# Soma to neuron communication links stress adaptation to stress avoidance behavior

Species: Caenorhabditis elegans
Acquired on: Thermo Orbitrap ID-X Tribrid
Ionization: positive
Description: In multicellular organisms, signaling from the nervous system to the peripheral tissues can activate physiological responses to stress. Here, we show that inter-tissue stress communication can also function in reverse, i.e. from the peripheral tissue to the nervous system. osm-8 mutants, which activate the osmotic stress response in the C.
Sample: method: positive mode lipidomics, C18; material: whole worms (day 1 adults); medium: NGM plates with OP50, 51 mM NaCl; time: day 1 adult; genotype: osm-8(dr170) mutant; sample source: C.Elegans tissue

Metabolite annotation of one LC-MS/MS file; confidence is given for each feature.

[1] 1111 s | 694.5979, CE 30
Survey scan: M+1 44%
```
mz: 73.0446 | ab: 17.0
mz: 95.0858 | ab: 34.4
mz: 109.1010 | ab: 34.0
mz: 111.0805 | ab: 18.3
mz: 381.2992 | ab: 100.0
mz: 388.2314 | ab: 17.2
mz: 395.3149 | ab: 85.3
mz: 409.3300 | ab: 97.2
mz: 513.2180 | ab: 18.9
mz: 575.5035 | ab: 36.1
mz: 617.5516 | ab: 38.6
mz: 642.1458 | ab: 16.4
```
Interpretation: Tentative composition C42H80NO6+.
Peak formulas, by exact mass: 575.5035 C37H67O4+; 409.3300 C25H45O4+; 395.3149 C24H43O4+; 381.2992 C23H41O4+; 111.0805 C7H11O+; 109.1010 C8H13+; 95.0858 C7H11+

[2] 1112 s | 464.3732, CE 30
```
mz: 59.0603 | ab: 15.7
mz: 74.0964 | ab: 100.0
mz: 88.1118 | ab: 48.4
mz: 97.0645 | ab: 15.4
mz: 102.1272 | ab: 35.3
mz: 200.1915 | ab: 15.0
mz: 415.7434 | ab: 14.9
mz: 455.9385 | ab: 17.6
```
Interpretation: The ion is C28H50NO4+.
Peak formulas, by exact mass: 102.1272 C6H16N+; 97.0645 C6H9O+; 88.1118 C5H14N+; 74.0964 C4H12N+

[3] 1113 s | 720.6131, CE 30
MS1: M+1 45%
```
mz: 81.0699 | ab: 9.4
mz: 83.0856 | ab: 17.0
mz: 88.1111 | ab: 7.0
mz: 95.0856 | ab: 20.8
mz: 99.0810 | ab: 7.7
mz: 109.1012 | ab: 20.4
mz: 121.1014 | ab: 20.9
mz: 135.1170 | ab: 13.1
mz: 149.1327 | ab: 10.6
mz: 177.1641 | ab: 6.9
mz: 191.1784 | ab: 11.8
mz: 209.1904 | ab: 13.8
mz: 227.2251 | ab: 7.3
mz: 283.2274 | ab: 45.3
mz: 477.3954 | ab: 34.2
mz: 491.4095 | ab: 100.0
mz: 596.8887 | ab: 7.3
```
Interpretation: Level 3: TG 41:3 | C44H78O6 | [M+NH4]+. Sum composition; the individual chains are not resolved.
Peak formulas, by exact mass: 491.4095 C31H55O4+; 209.1904 C14H25O+; 191.1784 C14H23+; 177.1641 C13H21+; 149.1327 C11H17+; 135.1170 C10H15+; 121.1014 C9H13+; 109.1012 C8H13+; 99.0810 C6H11O+; 95.0856 C7H11+; 88.1111 C5H14N+; 83.0856 C6H11+; 81.0699 C6H9+

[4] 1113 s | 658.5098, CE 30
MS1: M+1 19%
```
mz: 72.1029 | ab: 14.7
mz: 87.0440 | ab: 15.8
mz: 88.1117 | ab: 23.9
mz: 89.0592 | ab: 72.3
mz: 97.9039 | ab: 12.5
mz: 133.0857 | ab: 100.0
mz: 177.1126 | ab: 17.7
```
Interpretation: The ion is C33H72NO11+. Class: Organooxygen compounds.
Peak formulas, by exact mass: 177.1126 C8H17O4+; 133.0857 C6H13O3+; 89.0592 C4H9O2+; 87.0440 C4H7O2+

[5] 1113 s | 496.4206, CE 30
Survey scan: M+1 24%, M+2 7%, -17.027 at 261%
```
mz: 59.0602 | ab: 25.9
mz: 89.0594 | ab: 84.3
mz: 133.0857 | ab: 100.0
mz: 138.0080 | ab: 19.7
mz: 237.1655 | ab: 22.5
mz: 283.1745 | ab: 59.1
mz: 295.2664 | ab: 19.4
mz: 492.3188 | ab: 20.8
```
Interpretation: Ion C26H58NO7+, likely [M+NH4]+ of C26H54O7; structure open.
Candidates for C26H54O7 [M+NH4]+, with the chance of each: 0.20 3,6,9,12,15,18-Hexaoxadotriacontan-1-ol, CCCCCCCCCCCCCCOCCOCCOCCOCCOCCOCCO; 0.80 none of these
Peak formulas, by exact mass: 283.1745 C12H27O7+

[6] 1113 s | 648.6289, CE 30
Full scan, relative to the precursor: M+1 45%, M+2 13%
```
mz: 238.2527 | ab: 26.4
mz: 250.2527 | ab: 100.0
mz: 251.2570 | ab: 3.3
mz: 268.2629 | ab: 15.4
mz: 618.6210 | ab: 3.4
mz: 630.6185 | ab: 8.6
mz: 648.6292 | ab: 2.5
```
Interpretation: Ion C42H82NO3+, likely [M+H]+ of C42H81NO3; structure open. Class: Sphingolipids.
Peak formulas, by exact mass: 648.6292 precursor; 630.6185 C42H80NO2+ (loss of H2O); 268.2629 C17H34NO+; 250.2527 C17H32N+; 238.2527 C16H32N+

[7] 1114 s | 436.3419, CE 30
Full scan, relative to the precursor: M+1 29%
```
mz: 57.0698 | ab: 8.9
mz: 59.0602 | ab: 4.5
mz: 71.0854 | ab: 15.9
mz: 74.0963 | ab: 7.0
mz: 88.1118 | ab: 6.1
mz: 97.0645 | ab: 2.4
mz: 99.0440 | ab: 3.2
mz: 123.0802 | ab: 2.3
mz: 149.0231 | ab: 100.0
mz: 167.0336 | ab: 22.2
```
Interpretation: Ion C26H46NO4+, likely [M+NH4]+ of C26H42O4; structure open. Class: Benzene and substituted derivatives.
Peak formulas, by exact mass: 167.0336 C8H7O4+; 149.0231 C8H5O3+; 71.0854 C5H11+; 57.0698 C4H9+

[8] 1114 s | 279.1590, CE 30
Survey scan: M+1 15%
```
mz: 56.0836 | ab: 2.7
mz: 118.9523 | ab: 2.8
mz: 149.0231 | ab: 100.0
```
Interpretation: The ion is C16H23O4+. Class: Benzene and substituted derivatives.
Candidates for C16H22O4 [M+H]+, with the chance of each: 0.26 Dibutyl phthalate, CCCCOC(=O)c1ccccc1C(=O)OCCCC; 0.05 Octyl hydrogen phthalate, CCCCCCCCOC(=O)c1ccccc1C(=O)O; 0.04 Diisobutyl phthalate, CC(C)COC(=O)c1ccccc1C(=O)OCC(C)C; 0.65 none of these
Peak formulas, by exact mass: 149.0231 C8H5O3+

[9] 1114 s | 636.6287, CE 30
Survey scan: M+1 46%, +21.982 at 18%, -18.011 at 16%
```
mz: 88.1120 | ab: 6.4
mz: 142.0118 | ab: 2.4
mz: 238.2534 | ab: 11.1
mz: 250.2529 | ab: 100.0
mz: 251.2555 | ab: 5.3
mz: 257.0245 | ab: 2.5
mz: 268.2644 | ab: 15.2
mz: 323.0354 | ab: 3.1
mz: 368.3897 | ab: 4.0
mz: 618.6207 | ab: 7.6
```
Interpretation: Ion C41H82NO3+, likely [M+H]+ of C41H81NO3; structure open. Class: Sphingolipids.
Peak formulas, by exact mass: 250.2529 C17H32N+; 238.2534 C16H32N+; 88.1120 C5H14N+

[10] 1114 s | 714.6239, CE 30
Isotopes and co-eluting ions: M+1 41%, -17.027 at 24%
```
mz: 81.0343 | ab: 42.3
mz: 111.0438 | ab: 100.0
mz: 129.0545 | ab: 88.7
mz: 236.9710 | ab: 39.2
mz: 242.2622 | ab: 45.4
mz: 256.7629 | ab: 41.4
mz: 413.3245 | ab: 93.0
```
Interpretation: Ion C42H84NO7+, likely [M+NH4]+ of C42H80O7; structure open.
Candidates for C42H80O7 [M+NH4]+, with the chance of each: 0.06 CC(C)CCCCCCCCCCCCCCC(=O)OCC(OC(=O)CCCCCCCCCCCCCCC(C)C)C1OCC(O)C1O; 0.05 CCCCCCCCCCCCCCCCCC(=O)OC(CO)C1OCC(O)C1OC(=O)CCCCCCCCCCCCCCCCC; 0.05 CCCCCCCCCCCCCCCCCC(=O)OCC(OC(=O)CCCCCCCCCCCCCCCCC)C1OCC(O)C1O; 0.84 none of these
Peak formulas, by exact mass: 413.3245 C24H45O5+; 129.0545 C6H9O3+; 111.0438 C6H7O2+; 81.0343 C5H5O+

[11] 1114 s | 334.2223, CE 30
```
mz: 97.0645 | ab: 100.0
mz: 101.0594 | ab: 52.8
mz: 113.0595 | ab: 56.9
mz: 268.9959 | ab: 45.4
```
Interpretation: The ion is C16H32NO6+.
Peak formulas, by exact mass: 113.0595 C6H9O2+; 101.0594 C5H9O2+; 97.0645 C6H9O+

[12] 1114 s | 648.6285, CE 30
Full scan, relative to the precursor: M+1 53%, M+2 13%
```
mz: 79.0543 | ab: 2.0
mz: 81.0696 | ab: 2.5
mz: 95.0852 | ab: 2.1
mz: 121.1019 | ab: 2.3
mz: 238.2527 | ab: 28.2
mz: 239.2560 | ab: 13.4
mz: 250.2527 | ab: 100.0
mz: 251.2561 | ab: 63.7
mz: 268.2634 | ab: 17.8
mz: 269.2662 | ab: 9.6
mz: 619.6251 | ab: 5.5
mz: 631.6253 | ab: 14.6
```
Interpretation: Ion C42H82NO3+, likely [M+H]+ of C42H81NO3; structure open. Class: Sphingolipids.
Peak formulas, by exact mass: 268.2634 C17H34NO+; 250.2527 C17H32N+; 238.2527 C16H32N+
